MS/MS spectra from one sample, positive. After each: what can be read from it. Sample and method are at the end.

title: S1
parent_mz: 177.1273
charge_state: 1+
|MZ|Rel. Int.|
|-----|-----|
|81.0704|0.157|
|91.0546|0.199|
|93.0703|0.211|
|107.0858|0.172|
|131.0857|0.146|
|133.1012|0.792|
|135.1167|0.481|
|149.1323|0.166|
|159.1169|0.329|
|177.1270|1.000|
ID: The ion is C12H17O+. Estimated probability 1.00. Retention time: 2.7 min.
Assigned peaks: 81.0704: C6H9+ loss of C6H8O; 91.0546: C7H7+ loss of C5H10O; 93.0703: C7H9+ loss of C5H8O; 107.0858: C8H11+ loss of C4H6O; 131.0857: C10H11+ loss of C2H6O; 133.1012: C10H13+ loss of C2H4O; 135.1167: C10H15+ loss of C2H2O; 149.1323: C11H17+ loss of CO; 159.1169: C12H15+ loss of H2O; 177.1270: C12H17O+ (precursor)

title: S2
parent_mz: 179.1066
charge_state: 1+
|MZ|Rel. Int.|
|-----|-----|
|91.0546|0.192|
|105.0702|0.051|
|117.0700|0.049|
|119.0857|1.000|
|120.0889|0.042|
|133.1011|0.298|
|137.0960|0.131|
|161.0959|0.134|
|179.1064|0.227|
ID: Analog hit: 3-hydroxy-4,6-nonadienoic acid | CCC=CC=CC(O)CC(=O)O | [M+H-H2O]+ | delta +26.0157 | +C2H2. (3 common, 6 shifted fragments) Ion formula C11H15O2+. Likely change: C2H2 more (two carbons and a double bond). The formula is firmer than the structure. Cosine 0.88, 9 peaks. Retention time: 2.7 min.
Assigned peaks: 91.0546: C7H7+ loss of C4H8O2; 105.0702: C8H9+ loss of C3H6O2; 117.0700: C9H9+ loss of C2H6O2; 119.0857: C9H11+ loss of C2H4O2; 133.1011: C10H13+ loss of CH2O2; 137.0960: C9H13O+ loss of C2H2O; 161.0959: C11H13O+ loss of H2O; 179.1064: C11H15O2+ (precursor)

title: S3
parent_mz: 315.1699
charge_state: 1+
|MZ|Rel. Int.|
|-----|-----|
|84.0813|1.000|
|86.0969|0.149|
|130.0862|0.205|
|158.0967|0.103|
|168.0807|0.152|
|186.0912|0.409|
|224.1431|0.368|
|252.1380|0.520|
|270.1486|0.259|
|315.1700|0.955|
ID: The ion is C18H23N2O3+. Estimated probability 0.91. Retention time: 2.7 min.
Assigned peaks: 84.0813: C5H10N+; 86.0969: C5H12N+; 130.0862: C6H12NO2+; 158.0967: C11H12N+; 168.0807: C12H10N+; 186.0912: C12H12NO+; 224.1431: C16H18N+ loss of C2H5NO3; 252.1380: C17H18NO+ loss of CH5NO2; 270.1486: C17H20NO2+ loss of CH3NO; 315.1700: C18H23N2O3+ (precursor)

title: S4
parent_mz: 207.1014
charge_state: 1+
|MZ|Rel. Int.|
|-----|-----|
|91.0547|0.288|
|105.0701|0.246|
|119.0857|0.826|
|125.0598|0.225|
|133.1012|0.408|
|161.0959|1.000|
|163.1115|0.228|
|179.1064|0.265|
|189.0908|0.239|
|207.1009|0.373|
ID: The ion is C12H15O3+. Estimated probability 1.00. Retention time: 2.7 min.
Assigned peaks: 91.0547: C7H7+; 105.0701: C8H9+; 119.0857: C9H11+ loss of C3H4O3; 125.0598: C7H9O2+ loss of C5H6O; 133.1012: C10H13+ loss of C2H2O3; 161.0959: C11H13O+ loss of CH2O2; 163.1115: C11H15O+ loss of CO2; 179.1064: C11H15O2+ loss of CO; 189.0908: C12H13O2+ loss of H2O; 207.1009: C12H15O3+ (precursor)

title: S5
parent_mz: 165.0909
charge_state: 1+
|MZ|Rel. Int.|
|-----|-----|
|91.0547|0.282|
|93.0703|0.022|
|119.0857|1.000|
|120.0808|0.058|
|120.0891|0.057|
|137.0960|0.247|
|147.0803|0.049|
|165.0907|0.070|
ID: The ion is C10H13O2+. Estimated probability 1.00. Retention time: 2.7 min.
Assigned peaks: 91.0547: C7H7+ loss of C3H6O2; 119.0857: C9H11+ loss of CH2O2; 137.0960: C9H13O+ loss of CO; 147.0803: C10H11O+ loss of H2O; 165.0907: C10H13O2+ (precursor)

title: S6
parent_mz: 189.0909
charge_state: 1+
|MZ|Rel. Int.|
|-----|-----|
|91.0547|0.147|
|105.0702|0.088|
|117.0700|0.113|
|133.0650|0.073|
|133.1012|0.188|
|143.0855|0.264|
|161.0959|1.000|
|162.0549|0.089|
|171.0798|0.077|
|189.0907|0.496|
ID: The ion is C12H13O2+. Estimated probability 1.00. Retention time: 2.7 min.
Ranked candidates for C12H14O3 [M+H-H2O]+: 0.07 7-(5-oxocyclopenten-1-yl)hept-5-ynoic acid, O=C(O)CCCC#CCC1=CCCC1=O; 0.03 9-butylidene-8,10-dioxatricyclo[4.3.1.01,6]dec-4-en-7-one, CCCC=C1OC(=O)C23C=CCCC12O3; 0.90 other
Assigned peaks: 91.0547: C7H7+ loss of C5H6O2; 105.0702: C8H9+ loss of C4H4O2; 117.0700: C9H9+ loss of C3H4O2; 133.0650: C9H9O+ loss of C3H4O; 133.1012: C10H13+ loss of C2O2; 143.0855: C11H11+ loss of CH2O2; 161.0959: C11H13O+ loss of CO; 171.0798: C12H11O+ loss of H2O; 189.0907: C12H13O2+ (precursor)

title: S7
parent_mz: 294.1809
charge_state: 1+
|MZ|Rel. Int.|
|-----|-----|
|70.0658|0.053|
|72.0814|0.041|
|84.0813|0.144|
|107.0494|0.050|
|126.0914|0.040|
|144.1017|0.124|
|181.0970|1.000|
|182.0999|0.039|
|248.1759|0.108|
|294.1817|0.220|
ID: Tentative composition C15H24N3O3+. Likely class: Carboxylic acids and derivatives. Estimated probability 0.69. Retention time: 2.7 min.
Assigned peaks: 70.0658: C4H8N+; 72.0814: C4H10N+; 84.0813: C5H10N+; 107.0494: C7H7O+; 126.0914: C7H12NO+; 144.1017: C7H14NO2+; 181.0970: C9H13N2O2+; 248.1759: C14H22N3O+ loss of CH2O2; 294.1817: C15H24N3O3+ (precursor)

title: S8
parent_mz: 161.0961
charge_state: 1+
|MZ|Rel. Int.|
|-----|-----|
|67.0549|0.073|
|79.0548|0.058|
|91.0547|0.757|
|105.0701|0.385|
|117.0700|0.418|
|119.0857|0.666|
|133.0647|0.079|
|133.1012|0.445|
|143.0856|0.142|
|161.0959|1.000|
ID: The ion is C11H13O+. Estimated probability 1.00. Retention time: 2.7 min.
Assigned peaks: 67.0549: C5H7+ loss of C6H6O; 79.0548: C6H7+ loss of C5H6O; 91.0547: C7H7+ loss of C4H6O; 105.0701: C8H9+ loss of C3H4O; 117.0700: C9H9+ loss of C2H4O; 119.0857: C9H11+ loss of C2H2O; 133.0647: C9H9O+ loss of C2H4; 133.1012: C10H13+ loss of CO; 143.0856: C11H11+ loss of H2O; 161.0959: C11H13O+ (precursor)

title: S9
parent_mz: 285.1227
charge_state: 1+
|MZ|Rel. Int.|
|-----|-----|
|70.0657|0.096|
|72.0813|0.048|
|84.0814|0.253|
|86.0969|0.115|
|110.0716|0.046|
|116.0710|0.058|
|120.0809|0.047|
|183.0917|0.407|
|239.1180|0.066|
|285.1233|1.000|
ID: Tentative composition C16H17N2O3+. Estimated probability 0.83. Retention time: 2.8 min.
Assigned peaks: 70.0657: C4H8N+; 72.0813: C4H10N+; 84.0814: C5H10N+; 116.0710: C5H10NO2+; 120.0809: C8H10N+; 183.0917: C12H11N2+; 239.1180: C15H15N2O+ loss of CH2O2; 285.1233: C16H17N2O3+ (precursor)

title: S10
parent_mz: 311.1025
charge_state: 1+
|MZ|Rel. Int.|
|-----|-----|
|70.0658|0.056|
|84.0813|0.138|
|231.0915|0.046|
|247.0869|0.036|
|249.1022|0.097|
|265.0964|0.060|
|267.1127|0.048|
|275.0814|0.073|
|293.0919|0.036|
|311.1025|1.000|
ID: Level 4: C17H14N2O4 | [M+H]+. Retention time: 2.8 min.
Assigned peaks: 70.0658: C4H8N+; 231.0915: C16H11N2+ loss of CH4O4; 247.0869: C16H11N2O+ loss of CH2O2 + H2O; 249.1022: C16H13N2O+ loss of CH2O3; 267.1127: C16H15N2O2+ loss of CO2; 275.0814: C17H11N2O2+ loss of 2 H2O; 293.0919: C17H13N2O3+ loss of H2O; 311.1025: C17H15N2O4+ (precursor)

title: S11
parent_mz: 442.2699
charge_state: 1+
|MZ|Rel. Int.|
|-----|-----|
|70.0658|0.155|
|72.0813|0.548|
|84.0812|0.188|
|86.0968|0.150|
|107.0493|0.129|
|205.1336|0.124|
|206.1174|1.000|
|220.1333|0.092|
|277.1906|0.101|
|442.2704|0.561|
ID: C25H36N3O4+; most likely C25H35N3O4 as [M+H]+. No structure assigned. Estimated probability 0.95. Retention time: 2.8 min.
Ranked candidates for C25H35N3O4 [M+H]+: 0.17 NCCCCN(CCCNC(=O)CCc1ccc(O)cc1)C(=O)CCc1ccc(O)cc1 (in silico); 0.03 O=C(CCc1ccc(O)cc1)NCCCCNCCCNC(=O)CCc1ccc(O)cc1 (in silico); 0.80 other
Assigned peaks: 70.0658: C4H8N+; 72.0813: C4H10N+; 84.0812: C5H10N+; 86.0968: C5H12N+; 107.0493: C7H7O+; 205.1336: C12H17N2O+; 206.1174: C12H16NO2+; 220.1333: C13H18NO2+; 277.1906: C16H25N2O2+; 442.2704: C25H36N3O4+ (precursor)

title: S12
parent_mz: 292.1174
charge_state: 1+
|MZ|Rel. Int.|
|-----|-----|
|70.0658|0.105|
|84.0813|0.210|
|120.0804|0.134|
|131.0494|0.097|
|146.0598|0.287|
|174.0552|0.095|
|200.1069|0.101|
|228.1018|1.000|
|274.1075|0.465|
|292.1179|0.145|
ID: The ion is C15H18NO5+. Likely class: Carboxylic acids and derivatives. Estimated probability 0.99. Retention time: 2.8 min.
Ranked candidates for C15H17NO5 [M+H]+: 0.14 O=C(O)CC=CCC(=O)NC(Cc1ccccc1)C(=O)O (in silico); 0.86 other
Assigned peaks: 70.0658: C4H8N+; 84.0813: C5H10N+; 120.0804: C8H10N+; 131.0494: C9H7O+; 146.0598: C9H8NO+; 174.0552: C10H8NO2+; 200.1069: C13H14NO+ loss of C2H4O4; 228.1018: C14H14NO2+ loss of CH2O2 + H2O; 274.1075: C15H16NO4+ loss of H2O; 292.1179: C15H18NO5+ (precursor)

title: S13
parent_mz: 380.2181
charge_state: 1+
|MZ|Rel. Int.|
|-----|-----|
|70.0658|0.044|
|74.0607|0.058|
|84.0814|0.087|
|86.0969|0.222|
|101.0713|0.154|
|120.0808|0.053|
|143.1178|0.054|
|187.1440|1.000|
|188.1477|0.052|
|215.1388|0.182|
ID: C19H30N3O5+; most likely C19H29N3O5 as [M+H]+. No structure assigned. Likely class: Polypeptides. Estimated probability 0.99. Retention time: 2.9 min.
Ranked candidates for C19H29N3O5 [M+H]+: 0.44 Thr-Ile-Phe, CCC(C)C(NC(=O)C(N)C(C)O)C(=O)NC(Cc1ccccc1)C(=O)O; 0.07 Thr-Leu-Phe, CC(C)CC(NC(=O)C(N)C(C)O)C(=O)NC(Cc1ccccc1)C(=O)O; 0.49 other
Assigned peaks: 70.0658: C4H8N+; 74.0607: C3H8NO+; 84.0814: C5H10N+; 86.0969: C5H12N+; 101.0713: C4H9N2O+; 120.0808: C8H10N+; 143.1178: C7H15N2O+; 187.1440: C9H19N2O2+; 215.1388: C10H19N2O3+

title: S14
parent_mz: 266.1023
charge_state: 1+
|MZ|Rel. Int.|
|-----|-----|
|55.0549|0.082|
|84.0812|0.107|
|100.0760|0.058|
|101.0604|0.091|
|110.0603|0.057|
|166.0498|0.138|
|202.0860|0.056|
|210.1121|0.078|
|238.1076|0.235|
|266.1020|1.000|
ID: The ion is C13H16NO5+. Estimated probability 0.92. Retention time: 2.9 min.
Assigned peaks: 55.0549: C4H7+; 84.0812: C5H10N+; 100.0760: C5H10NO+; 101.0604: C5H9O2+; 110.0603: C6H8NO+; 166.0498: C8H8NO3+; 202.0860: C12H12NO2+ loss of CH2O2 + H2O; 210.1121: C11H16NO3+ loss of C2O2; 238.1076: C12H16NO4+ loss of CO; 266.1020: C13H16NO5+ (precursor)

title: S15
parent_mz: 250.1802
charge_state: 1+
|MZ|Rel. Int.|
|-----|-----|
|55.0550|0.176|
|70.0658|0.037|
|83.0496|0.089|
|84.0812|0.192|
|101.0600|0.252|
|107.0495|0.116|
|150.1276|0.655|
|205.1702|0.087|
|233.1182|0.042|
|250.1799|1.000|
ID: The ion is C15H24NO2+. Estimated probability 0.99. Retention time: 2.9 min.
Assigned peaks: 55.0550: C4H7+; 70.0658: C4H8N+; 83.0496: C5H7O+; 84.0812: C5H10N+; 101.0600: C5H9O2+; 107.0495: C7H7O+; 150.1276: C10H16N+; 250.1799: C15H24NO2+ (precursor)

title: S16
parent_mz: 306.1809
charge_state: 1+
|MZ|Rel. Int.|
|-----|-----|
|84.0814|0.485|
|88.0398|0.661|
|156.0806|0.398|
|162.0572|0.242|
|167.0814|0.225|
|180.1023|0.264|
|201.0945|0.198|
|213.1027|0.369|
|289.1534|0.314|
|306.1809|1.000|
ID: C16H24N3O3+; most likely C16H20N2O3 as [M+NH4]+. No structure assigned. Estimated probability 0.77. Retention time: 2.9 min.
Assigned peaks: 84.0814: C5H10N+; 88.0398: C3H6NO2+; 156.0806: C11H10N+; 167.0814: C8H11N2O2+; 180.1023: C10H14NO2+; 213.1027: C13H13N2O+ loss of C3H11NO2; 306.1809: C16H24N3O3+ (precursor)

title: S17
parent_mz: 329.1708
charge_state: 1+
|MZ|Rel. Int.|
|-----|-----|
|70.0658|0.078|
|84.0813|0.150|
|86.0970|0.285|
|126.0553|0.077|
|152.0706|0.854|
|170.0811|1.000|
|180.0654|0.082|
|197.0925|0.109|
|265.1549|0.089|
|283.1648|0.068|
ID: C15H25N2O6+; most likely C15H24N2O6 as [M+H]+. No structure assigned. Likely class: Carboxylic acids and derivatives. Estimated probability 0.88. Retention time: 2.9 min.
Assigned peaks: 70.0658: C4H8N+; 84.0813: C5H10N+; 86.0970: C5H12N+; 126.0553: C6H8NO2+; 152.0706: C8H10NO2+; 170.0811: C8H12NO3+; 180.0654: C9H10NO3+; 197.0925: C9H13N2O3+; 265.1549: C14H21N2O3+ loss of CH2O2 + H2O; 283.1648: C14H23N2O4+ loss of CH2O2

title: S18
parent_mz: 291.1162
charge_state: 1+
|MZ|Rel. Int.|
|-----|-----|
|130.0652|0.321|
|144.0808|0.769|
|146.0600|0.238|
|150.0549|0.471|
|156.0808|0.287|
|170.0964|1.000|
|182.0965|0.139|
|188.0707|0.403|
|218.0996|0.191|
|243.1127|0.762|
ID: C15H19N2O2S+; most likely C15H18N2O2S as [M+H]+. No structure assigned. Estimated probability 0.92. Retention time: 2.9 min.
Ranked candidates for C15H18N2O2S [M+H]+: 0.19 CSCCC1NC(C(=O)O)Cc2c1[nH]c1ccccc21 (in silico); 0.81 other
Assigned peaks: 130.0652: C9H8N+; 144.0808: C10H10N+; 146.0600: C9H8NO+; 150.0549: C8H8NO2+; 156.0808: C11H10N+; 170.0964: C12H12N+; 182.0965: C13H12N+; 188.0707: C11H10NO2+; 218.0996: C13H16NS+ loss of C2H3NO2; 243.1127: C14H15N2O2+ loss of CH4S

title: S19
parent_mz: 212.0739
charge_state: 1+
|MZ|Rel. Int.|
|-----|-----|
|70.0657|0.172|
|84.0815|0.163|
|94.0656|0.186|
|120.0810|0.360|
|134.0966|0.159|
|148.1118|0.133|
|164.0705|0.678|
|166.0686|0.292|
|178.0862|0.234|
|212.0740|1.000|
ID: Tentative composition C10H14NO2S+. Estimated probability 0.61. Retention time: 2.9 min.
Assigned peaks: 70.0657: C4H8N+; 84.0815: C5H10N+; 94.0656: C6H8N+; 120.0810: C8H10N+ loss of C2H4O2S; 134.0966: C9H12N+ loss of CH2O2S; 148.1118: C10H14N+ loss of O2S; 164.0705: C9H10NO2+ loss of CH4S; 166.0686: C9H12NS+ loss of CH2O2; 178.0862: C10H12NO2+ loss of H2S; 212.0740: C10H14NO2S+ (precursor)

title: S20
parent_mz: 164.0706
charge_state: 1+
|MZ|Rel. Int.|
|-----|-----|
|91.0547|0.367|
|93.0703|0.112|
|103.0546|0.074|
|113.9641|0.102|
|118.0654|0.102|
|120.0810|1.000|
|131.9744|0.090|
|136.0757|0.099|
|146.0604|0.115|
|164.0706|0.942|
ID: The ion is C9H10NO2+. Estimated probability 1.00. Retention time: 3.0 min.
Assigned peaks: 91.0547: C7H7+ loss of C2H3NO2; 93.0703: C7H9+ loss of C2HNO2; 103.0546: C8H7+ loss of CH3NO2; 118.0654: C8H8N+ loss of CH2O2; 120.0810: C8H10N+ loss of CO2; 136.0757: C8H10NO+ loss of CO; 146.0604: C9H8NO+ loss of H2O; 164.0706: C9H10NO2+ (precursor)

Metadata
Source: Rattus norvegicus
MS platform: Q Exactive
Study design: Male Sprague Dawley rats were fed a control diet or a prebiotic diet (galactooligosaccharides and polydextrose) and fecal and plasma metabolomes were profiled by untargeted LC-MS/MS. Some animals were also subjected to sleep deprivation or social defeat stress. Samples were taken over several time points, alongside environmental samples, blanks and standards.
Sample metadata: treatment: prebiotic diet (GOS and polydextrose); latitude and longitude as deposited: 42.06 N, 87.67 W; time: time point 1; extract: methanol-water methanol-water (1:1); strain: Sprague Dawley; method: C18 reverse phase, positive mode, Q Exactive; material: feces
Title: ONR Primary - Stool and Plasma
Tags: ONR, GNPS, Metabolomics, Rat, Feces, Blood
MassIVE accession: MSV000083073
